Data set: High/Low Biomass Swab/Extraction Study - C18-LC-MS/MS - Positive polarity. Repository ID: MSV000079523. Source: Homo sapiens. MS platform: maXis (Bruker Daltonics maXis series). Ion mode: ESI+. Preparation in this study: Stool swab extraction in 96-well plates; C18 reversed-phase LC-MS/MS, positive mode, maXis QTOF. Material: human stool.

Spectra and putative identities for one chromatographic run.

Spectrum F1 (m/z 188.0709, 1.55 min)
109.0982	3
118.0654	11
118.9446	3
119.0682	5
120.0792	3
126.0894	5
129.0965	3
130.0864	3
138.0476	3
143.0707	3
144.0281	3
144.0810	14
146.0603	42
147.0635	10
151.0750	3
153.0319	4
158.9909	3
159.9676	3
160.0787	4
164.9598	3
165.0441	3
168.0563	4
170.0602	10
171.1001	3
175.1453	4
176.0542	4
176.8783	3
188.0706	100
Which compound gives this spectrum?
Composition C11H10NO2+; not identified further. Estimated probability 0.99.
Peak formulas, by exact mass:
m/z 118.0654 C8H8N+ (C3H2O2 lost)
m/z 144.0810 C10H10N+ (CO2 lost)
m/z 146.0603 C9H8NO+ (C2H2O lost)
m/z 170.0602 C11H8NO+ (H2O lost)
m/z 188.0706 C11H10NO2+ (precursor)

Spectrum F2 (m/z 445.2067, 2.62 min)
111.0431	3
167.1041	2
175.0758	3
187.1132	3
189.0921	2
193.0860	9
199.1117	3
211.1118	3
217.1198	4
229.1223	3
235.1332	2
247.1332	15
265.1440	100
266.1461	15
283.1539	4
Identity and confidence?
[M+H]+ of C21H32O10; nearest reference CC(C=CC1(O)C2(C)COC1(C)CC(OC1OC(CO)C(O)C(O)C1O)C2)=CC(=O)O, or a close isomer. Compound class: Prenol lipids.
Peak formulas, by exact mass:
m/z 111.0431 C6H7O2+
m/z 187.1132 C13H15O+
m/z 193.0860 C11H13O3+
m/z 199.1117 C14H15O+
m/z 211.1118 C15H15O+
m/z 229.1223 C15H17O2+
m/z 235.1332 C14H19O3+
m/z 247.1332 C15H19O3+
m/z 265.1440 C15H21O4+

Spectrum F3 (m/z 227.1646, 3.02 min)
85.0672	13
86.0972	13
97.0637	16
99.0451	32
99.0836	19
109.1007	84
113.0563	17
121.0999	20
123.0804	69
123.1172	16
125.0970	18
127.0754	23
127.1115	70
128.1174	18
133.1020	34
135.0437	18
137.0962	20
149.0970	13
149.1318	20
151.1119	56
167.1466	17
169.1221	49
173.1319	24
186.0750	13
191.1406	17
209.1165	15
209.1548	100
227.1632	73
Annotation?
Precursor ion composition C13H23O3+; no structure assigned.
Peak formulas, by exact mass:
m/z 97.0637 C6H9O+
m/z 99.0451 C5H7O2+
m/z 109.1007 C8H13+
m/z 121.0999 C9H13+
m/z 123.0804 C8H11O+
m/z 123.1172 C9H15+
m/z 125.0970 C8H13O+
m/z 127.0754 C7H11O2+
m/z 127.1115 C8H15O+
m/z 133.1020 C10H13+ (C3H10O3 lost)
m/z 137.0962 C9H13O+ (C4H10O2 lost)
m/z 149.0970 C10H13O+ (C3H10O2 lost)
m/z 149.1318 C11H17+ (C2H6O3 lost)
m/z 151.1119 C10H15O+ (C3H8O2 lost)
m/z 169.1221 C10H17O2+ (C3H6O lost)
m/z 173.1319 C13H17+ (3 H2O lost)
m/z 209.1548 C13H21O2+ (H2O lost)
m/z 227.1632 C13H23O3+ (precursor)

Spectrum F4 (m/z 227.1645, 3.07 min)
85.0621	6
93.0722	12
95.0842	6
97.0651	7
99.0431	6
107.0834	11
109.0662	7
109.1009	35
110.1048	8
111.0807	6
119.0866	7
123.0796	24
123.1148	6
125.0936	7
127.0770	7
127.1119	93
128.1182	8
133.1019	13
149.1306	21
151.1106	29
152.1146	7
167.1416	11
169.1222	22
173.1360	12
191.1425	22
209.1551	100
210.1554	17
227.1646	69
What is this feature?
Composition C13H23O3+; not identified further. Estimated probability 1.00.
Peak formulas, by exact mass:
m/z 95.0842 C7H11+
m/z 97.0651 C6H9O+
m/z 99.0431 C5H7O2+
m/z 109.0662 C7H9O+
m/z 109.1009 C8H13+
m/z 111.0807 C7H11O+
m/z 119.0866 C9H11+
m/z 123.0796 C8H11O+
m/z 127.1119 C8H15O+
m/z 133.1019 C10H13+ (C3H10O3 lost)
m/z 151.1106 C10H15O+ (C3H8O2 lost)
m/z 169.1222 C10H17O2+ (C3H6O lost)
m/z 191.1425 C13H19O+ (2 H2O lost)
m/z 209.1551 C13H21O2+ (H2O lost)
m/z 227.1646 C13H23O3+ (precursor)

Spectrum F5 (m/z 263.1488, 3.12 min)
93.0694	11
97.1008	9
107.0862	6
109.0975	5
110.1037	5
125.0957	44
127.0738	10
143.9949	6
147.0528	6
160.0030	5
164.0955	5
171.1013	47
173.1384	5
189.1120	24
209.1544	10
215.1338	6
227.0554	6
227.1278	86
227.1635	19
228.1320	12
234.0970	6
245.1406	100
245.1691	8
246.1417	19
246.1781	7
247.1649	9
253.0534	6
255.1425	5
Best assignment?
C12H23O6+; most likely C12H22O6 as [M+H]+. No structure assigned. Likely class: Hydroxy acids and derivatives. Estimated probability 0.95.
Peak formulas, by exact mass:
m/z 93.0694 C7H9+
m/z 97.1008 C7H13+
m/z 107.0862 C8H11+
m/z 125.0957 C8H13O+
m/z 171.1013 C9H15O3+ (C3H8O3 lost)
m/z 189.1120 C9H17O4+ (C3H6O2 lost)
m/z 227.1278 C12H19O4+ (2 H2O lost)
m/z 245.1406 C12H21O5+ (H2O lost)

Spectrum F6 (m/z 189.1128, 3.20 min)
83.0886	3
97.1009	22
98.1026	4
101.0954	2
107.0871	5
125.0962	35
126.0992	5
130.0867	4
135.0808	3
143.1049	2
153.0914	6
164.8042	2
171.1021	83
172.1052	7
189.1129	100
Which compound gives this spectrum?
Putatively Azelaic acid (C9H16O4, [M+H]+): O=C(O)CCCCCCCC(=O)O.
Peak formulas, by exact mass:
m/z 97.1009 C7H13+ (C2H4O4 lost)
m/z 101.0954 C6H13O+ (C3H4O3 lost)
m/z 107.0871 C8H11+ (CH6O4 lost)
m/z 125.0962 C8H13O+ (CH2O2 + H2O lost)
m/z 135.0808 C9H11O+ (3 H2O lost)
m/z 153.0914 C9H13O2+ (2 H2O lost)
m/z 171.1021 C9H15O3+ (H2O lost)
m/z 189.1129 C9H17O4+ (precursor)

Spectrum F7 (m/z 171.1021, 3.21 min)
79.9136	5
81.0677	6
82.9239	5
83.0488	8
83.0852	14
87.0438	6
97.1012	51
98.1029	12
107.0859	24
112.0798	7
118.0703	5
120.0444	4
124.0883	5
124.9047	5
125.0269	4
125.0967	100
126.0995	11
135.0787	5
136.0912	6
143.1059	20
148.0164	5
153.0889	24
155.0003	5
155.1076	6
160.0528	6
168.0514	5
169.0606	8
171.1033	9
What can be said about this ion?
Composition C9H15O3+; not identified further. Estimated probability 0.98.
Peak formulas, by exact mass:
m/z 83.0488 C5H7O+ (C4H8O2 lost)
m/z 83.0852 C6H11+ (C3H4O3 lost)
m/z 87.0438 C4H7O2+ (C5H8O lost)
m/z 97.1012 C7H13+ (C2H2O3 lost)
m/z 107.0859 C8H11+ (CH2O2 + H2O lost)
m/z 125.0967 C8H13O+ (CH2O2 lost)
m/z 143.1059 C8H15O2+ (CO lost)
m/z 171.1033 C9H15O3+ (precursor)

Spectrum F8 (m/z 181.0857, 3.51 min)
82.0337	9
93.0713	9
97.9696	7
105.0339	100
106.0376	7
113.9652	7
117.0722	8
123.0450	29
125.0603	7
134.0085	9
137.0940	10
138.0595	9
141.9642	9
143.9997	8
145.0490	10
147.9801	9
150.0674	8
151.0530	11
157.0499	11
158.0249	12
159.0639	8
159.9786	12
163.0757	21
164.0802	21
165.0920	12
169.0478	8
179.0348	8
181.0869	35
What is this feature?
C10H13O3+; most likely C10H12O3 as [M+H]+. No structure assigned. Estimated probability 0.93.
Candidates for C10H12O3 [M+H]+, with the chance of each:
2-hydroxypropyl benzoate, CC(O)COC(=O)c1ccccc1, p=0.38
1-hydroxypropan-2-yl benzoate, CC(CO)OC(=O)c1ccccc1, p=0.10
not listed, p=0.52
Peak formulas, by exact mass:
m/z 93.0713 C7H9+ (C3H4O3 lost)
m/z 105.0339 C7H5O+ (C3H8O2 lost)
m/z 123.0450 C7H7O2+ (C3H6O lost)
m/z 125.0603 C7H9O2+ (C3H4O lost)
m/z 163.0757 C10H11O2+ (H2O lost)
m/z 181.0869 C10H13O3+ (precursor)

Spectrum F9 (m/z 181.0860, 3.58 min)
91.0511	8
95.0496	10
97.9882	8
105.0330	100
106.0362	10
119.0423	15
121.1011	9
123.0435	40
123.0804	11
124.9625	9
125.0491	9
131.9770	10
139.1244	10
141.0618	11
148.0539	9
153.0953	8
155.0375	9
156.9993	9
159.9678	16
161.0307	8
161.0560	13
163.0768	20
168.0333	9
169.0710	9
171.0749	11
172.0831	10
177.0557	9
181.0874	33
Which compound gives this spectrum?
C10H13O3+; most likely C10H12O3 as [M+H]+. No structure assigned. Estimated probability 0.90.
Candidates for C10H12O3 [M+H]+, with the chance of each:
2-hydroxypropyl benzoate, CC(O)COC(=O)c1ccccc1, p=0.38
1-hydroxypropan-2-yl benzoate, CC(CO)OC(=O)c1ccccc1, p=0.07
not listed, p=0.55
Peak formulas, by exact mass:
m/z 95.0496 C6H7O+ (C4H6O2 lost)
m/z 105.0330 C7H5O+ (C3H8O2 lost)
m/z 123.0435 C7H7O2+ (C3H6O lost)
m/z 123.0804 C8H11O+ (C2H2O2 lost)
m/z 163.0768 C10H11O2+ (H2O lost)
m/z 181.0874 C10H13O3+ (precursor)

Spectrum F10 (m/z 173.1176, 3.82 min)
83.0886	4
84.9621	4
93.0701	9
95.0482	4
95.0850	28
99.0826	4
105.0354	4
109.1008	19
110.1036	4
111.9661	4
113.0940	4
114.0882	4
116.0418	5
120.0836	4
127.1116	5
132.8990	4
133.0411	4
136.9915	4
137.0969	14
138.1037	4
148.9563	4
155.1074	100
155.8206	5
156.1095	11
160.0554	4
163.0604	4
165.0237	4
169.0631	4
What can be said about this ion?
C9H17O3+; most likely C9H16O3 as [M+H]+. No structure assigned. Estimated probability 0.93.
Candidates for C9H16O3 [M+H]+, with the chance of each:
4-oxononanoic acid, CCCCCC(=O)CCC(=O)O, p=0.19
6-(2-hydroxybutyl)oxan-2-one, CCC(O)CC1CCCC(=O)O1, p=0.06
not listed, p=0.75
Peak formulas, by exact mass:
m/z 93.0701 C7H9+ (C2H8O3 lost)
m/z 95.0850 C7H11+ (C2H6O3 lost)
m/z 109.1008 C8H13+ (CH2O2 + H2O lost)
m/z 127.1116 C8H15O+ (CH2O2 lost)
m/z 137.0969 C9H13O+ (2 H2O lost)
m/z 155.1074 C9H15O2+ (H2O lost)

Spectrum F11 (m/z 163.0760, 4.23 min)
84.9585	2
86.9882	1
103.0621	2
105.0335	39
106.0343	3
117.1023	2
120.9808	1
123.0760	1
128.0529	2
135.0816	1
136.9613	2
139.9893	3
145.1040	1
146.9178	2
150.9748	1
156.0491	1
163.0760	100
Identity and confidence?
Composition C10H11O2+; not identified further. Possibly formed in the source. Estimated probability 0.92.
Peak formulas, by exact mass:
m/z 105.0335 C7H5O+ (C3H6O lost)
m/z 163.0760 C10H11O2+ (precursor)

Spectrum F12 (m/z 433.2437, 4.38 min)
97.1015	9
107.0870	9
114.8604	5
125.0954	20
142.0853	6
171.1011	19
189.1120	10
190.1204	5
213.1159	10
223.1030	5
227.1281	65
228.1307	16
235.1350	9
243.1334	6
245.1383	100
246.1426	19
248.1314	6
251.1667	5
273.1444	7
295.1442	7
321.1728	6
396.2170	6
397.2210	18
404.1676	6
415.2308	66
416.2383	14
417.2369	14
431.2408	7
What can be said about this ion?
Best ion formula, uncertain: C21H37O9+.
Peak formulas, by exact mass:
m/z 97.1015 C7H13+
m/z 107.0870 C8H11+
m/z 125.0954 C8H13O+
m/z 171.1011 C9H15O3+
m/z 189.1120 C9H17O4+
m/z 227.1281 C12H19O4+
m/z 235.1350 C14H19O3+
m/z 245.1383 C12H21O5+
m/z 251.1667 C15H23O3+
m/z 321.1728 C18H25O5+
m/z 397.2210 C21H33O7+ (2 H2O lost)
m/z 415.2308 C21H35O8+ (H2O lost)

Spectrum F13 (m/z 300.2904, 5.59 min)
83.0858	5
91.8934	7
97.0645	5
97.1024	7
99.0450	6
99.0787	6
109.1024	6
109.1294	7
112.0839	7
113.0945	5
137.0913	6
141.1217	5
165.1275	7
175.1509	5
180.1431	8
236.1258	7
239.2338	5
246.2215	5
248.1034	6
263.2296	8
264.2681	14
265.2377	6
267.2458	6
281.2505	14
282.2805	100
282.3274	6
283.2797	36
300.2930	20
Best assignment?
Composition C18H38NO2+; not identified further. Estimated probability 1.00.
Peak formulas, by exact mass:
m/z 83.0858 C6H11+
m/z 97.0645 C6H9O+
m/z 97.1024 C7H13+
m/z 99.0450 C5H7O2+
m/z 109.1024 C8H13+
m/z 165.1275 C11H17O+
m/z 264.2681 C18H34N+ (2 H2O lost)
m/z 282.2805 C18H36NO+ (H2O lost)
m/z 300.2930 C18H38NO2+ (precursor)

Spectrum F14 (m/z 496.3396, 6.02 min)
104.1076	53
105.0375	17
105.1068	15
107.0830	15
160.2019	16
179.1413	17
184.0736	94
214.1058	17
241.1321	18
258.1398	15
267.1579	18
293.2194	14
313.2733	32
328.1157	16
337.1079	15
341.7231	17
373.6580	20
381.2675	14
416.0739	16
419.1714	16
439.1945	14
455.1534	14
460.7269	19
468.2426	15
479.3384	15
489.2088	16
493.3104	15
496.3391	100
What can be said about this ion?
LPC 16:0, C24H50NO7P, [M+H]+; lysophosphatidylcholine by its class-specific fragments.
Peak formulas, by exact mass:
m/z 104.1076 C5H14NO+
m/z 184.0736 C5H15NO4P+
m/z 214.1058 C10H16NO4+
m/z 267.1579 C15H23O4+
m/z 313.2733 C19H37O3+
m/z 496.3391 C24H51NO7P+ (precursor)

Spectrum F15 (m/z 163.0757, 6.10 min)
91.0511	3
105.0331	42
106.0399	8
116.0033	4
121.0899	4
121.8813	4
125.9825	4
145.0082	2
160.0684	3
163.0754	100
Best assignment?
C10H11O2+; most likely C10H10O2 as [M+H]+. No structure assigned. Estimated probability 0.95.
Candidates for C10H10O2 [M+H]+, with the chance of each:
Benzoylacetone, CC(=O)CC(=O)c1ccccc1, p=0.30
Allyl benzoate, C=CCOC(=O)c1ccccc1, p=0.16
1-(7-methoxycyclohepta-1,3,4,6-tetraen-1-yl)ethanone, COC1=CC=C=CC=C1C(C)=O, p=0.10
not listed, p=0.44
Peak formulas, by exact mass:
m/z 105.0331 C7H5O+ (C3H6O lost)
m/z 163.0754 C10H11O2+ (precursor)

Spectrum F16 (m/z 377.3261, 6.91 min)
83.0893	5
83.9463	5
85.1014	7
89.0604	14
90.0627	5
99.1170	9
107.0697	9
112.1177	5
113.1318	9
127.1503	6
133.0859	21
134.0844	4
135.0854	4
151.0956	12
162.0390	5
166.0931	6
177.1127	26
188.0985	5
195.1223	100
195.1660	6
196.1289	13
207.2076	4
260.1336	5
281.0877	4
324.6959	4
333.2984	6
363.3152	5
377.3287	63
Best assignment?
C21H45O5+; most likely C21H44O5 as [M+H]+. No structure assigned. Estimated probability 0.92.
Candidates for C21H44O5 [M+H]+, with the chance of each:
2-[2-[2-(2-tridecoxyethoxy)ethoxy]ethoxy]ethanol, CCCCCCCCCCCCCOCCOCCOCCOCCO, p=0.43
2-[2-[2-[2-(11-methyldodecoxy)ethoxy]ethoxy]ethoxy]ethanol, CC(C)CCCCCCCCCCOCCOCCOCCOCCO, p=0.05
not listed, p=0.52
Peak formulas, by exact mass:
m/z 85.1014 C6H13+
m/z 99.1170 C7H15+
m/z 107.0697 C4H11O3+
m/z 113.1318 C8H17+
m/z 151.0956 C6H15O4+
m/z 195.1223 C8H19O5+
m/z 333.2984 C19H41O4+ (C2H4O lost)
m/z 377.3287 C21H45O5+ (precursor)

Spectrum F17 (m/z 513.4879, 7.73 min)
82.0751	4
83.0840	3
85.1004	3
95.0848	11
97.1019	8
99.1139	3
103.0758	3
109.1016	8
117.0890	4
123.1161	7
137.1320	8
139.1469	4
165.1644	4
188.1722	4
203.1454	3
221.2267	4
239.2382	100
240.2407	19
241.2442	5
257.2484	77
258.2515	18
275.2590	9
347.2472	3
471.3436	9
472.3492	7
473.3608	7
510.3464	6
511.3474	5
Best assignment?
Composition C32H65O4+; not identified further. Estimated probability 1.00.
Peak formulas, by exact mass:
m/z 95.0848 C7H11+
m/z 97.1019 C7H13+
m/z 109.1016 C8H13+
m/z 123.1161 C9H15+
m/z 137.1320 C10H17+
m/z 139.1469 C10H19+
m/z 239.2382 C16H31O+
m/z 257.2484 C16H33O2+
m/z 275.2590 C16H35O3+

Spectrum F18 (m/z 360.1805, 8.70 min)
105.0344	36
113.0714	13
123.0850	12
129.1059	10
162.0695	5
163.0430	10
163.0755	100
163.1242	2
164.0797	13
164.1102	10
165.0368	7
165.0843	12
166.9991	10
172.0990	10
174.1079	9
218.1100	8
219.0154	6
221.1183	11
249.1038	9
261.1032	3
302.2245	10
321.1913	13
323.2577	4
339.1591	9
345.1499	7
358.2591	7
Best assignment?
Composition C20H26NO5+; not identified further. Estimated probability 0.93.
Peak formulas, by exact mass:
m/z 105.0344 C7H5O+
m/z 163.0755 C10H11O2+
m/z 221.1183 C13H17O3+

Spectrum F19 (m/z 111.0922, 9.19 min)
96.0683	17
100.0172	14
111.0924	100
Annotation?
Composition C6H11N2+; not identified further. Estimated probability 0.99.
